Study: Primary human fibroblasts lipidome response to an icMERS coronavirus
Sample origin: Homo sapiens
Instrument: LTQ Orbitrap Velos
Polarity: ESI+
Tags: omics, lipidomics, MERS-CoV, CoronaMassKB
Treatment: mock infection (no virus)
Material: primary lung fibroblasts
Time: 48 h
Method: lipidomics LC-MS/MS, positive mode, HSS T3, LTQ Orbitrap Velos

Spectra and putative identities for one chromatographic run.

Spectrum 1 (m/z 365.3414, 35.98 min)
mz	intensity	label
113.0596	100	C6H9O2+
109.1011	77	C8H13+
123.1168	76	C9H15+
137.1326	69	C10H17+
151.1481	69	C11H19+
365.3414	60	precursor
155.1068	46	C9H15O2+
95.0853	46	C7H11+
123.0804	37	C8H11O+
137.0962	35	C9H13O+
127.0754	32	C7H11O2+
347.3311	31	C24H43O+ loss of H2O
97.1009	31	C7H13+
165.1638	30	C12H21+
319.3358	29	C23H43+ loss of CH2O2
179.1432	29	C12H19O+
151.1119	27	C10H15O+
141.0911	26	C8H13O2+
-> Ion formula C24H45O2+; adduct and structure open. (p = 0.96)

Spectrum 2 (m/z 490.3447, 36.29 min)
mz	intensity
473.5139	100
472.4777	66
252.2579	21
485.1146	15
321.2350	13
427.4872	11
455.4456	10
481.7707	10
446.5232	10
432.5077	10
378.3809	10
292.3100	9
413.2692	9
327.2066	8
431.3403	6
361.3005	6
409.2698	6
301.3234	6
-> Unknown.

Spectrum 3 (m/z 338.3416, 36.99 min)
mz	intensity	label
338.3423	100	precursor
321.3155	35	C22H41O+ loss of NH3
303.3051	35	C22H39+ loss of H2O + NH3
97.1010	16	C7H13+
135.1171	12	C10H15+
111.1169	12	C8H15+
114.0914	11	C6H12NO+
149.1327	11	C11H17+
128.1071	10	C7H14NO+
95.0854	10
109.1012	8	C8H13+
163.1484	8	C12H19+
121.1012	8	C9H13+
142.1228	8	C8H16NO+
156.1385	6	C9H18NO+
123.1170	6	C9H15+
170.1543	6	C10H20NO+
139.1120	6	C9H15O+
-> Lipid FA 22:1 amide (C22H43NO, [M+H]+), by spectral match. Double-bond position and branching are not determined.

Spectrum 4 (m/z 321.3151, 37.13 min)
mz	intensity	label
321.3152	100	precursor
303.3050	20	C22H39+ loss of H2O
97.1010	10	C7H13+
95.0853	8	C7H11+
109.1012	7	C8H13+
111.1168	7	C8H15+
123.1169	5	C9H15+
135.1170	5	C10H15+
149.1326	4	C11H17+
121.1012	4	C9H13+
137.1326	3	C10H17+
163.1483	3	C12H19+
125.1326	2	C9H17+
111.0804	2	C7H11O+
151.1482	2	C11H19+
177.1639	2	C13H21+
191.1795	1	C14H23+
125.0963	1	C8H13O+
-> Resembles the [M+H-H2O]+ spectrum of Lactobacillic acid (CCCCCCC1CC1CCCCCCCCCC(=O)O, m/z 279.2682); the precursor differs by +C3H6. Ion formula C22H41O+.

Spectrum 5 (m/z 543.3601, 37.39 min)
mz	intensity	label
431.2343	100	C25H36O4P+
487.2970	49	C29H44O4P+ loss of C4H8
375.1721	13	C21H28O4P+
543.3597	8	precursor
-> Likely formula C33H51O4P ([M+H]+, ion C33H52O4P+). (p = 0.91).
Candidates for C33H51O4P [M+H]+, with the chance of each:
CCC(C)OP1(=O)Oc2c(cc(C(C)(C)C)cc2C(C)(C)C)Cc2cc(C(C)(C)C)cc(C(C)(C)C)c2O1 (11%)
something else (89%)

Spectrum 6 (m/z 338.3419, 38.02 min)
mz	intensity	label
338.3419	100	precursor
321.3152	28	C22H41O+ loss of NH3
303.3048	26	C22H39+ loss of H2O + NH3
97.1010	13	C7H13+
111.1167	9	C8H15+
149.1326	9	C11H17+
114.0912	8	C6H12NO+
135.1170	8	C10H15+
109.1011	8	C8H13+
128.1071	8	C7H14NO+
95.0853	8
142.1226	6	C8H16NO+
163.1482	6	C12H19+
121.1011	6	C9H13+
123.1169	5	C9H15+
156.1385	4	C9H18NO+
170.1543	4	C10H20NO+
184.1699	4	C11H22NO+
-> Lipid FA 22:1 amide (C22H43NO, [M+H]+), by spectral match. Double-bond position and branching are not determined.

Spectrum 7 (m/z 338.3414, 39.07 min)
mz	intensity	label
338.3419	100	precursor
303.3047	27	C22H39+ loss of H2O + NH3
321.3151	24	C22H41O+ loss of NH3
97.1009	21	C7H13+
135.1169	15	C10H15+
149.1325	14	C11H17+
95.0853	14	C7H11+
111.1167	14	C8H15+
114.0913	14	C6H12NO+
109.1011	13	C8H13+
128.1071	12	C7H14NO+
121.1011	11	C9H13+
163.1482	10	C12H19+
142.1228	9	C8H16NO+
123.1169	8	C9H15+
100.0755	8	C5H10NO+
139.1118	8	C9H15O+
111.0804	7	C7H11O+
-> Likely formula C22H43NO ([M+H]+, ion C22H44NO+). (p = 0.97)

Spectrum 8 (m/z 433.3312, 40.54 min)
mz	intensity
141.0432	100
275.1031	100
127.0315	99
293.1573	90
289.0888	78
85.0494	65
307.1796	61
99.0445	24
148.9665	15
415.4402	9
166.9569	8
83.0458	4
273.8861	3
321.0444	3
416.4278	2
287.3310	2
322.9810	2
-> Not annotated.
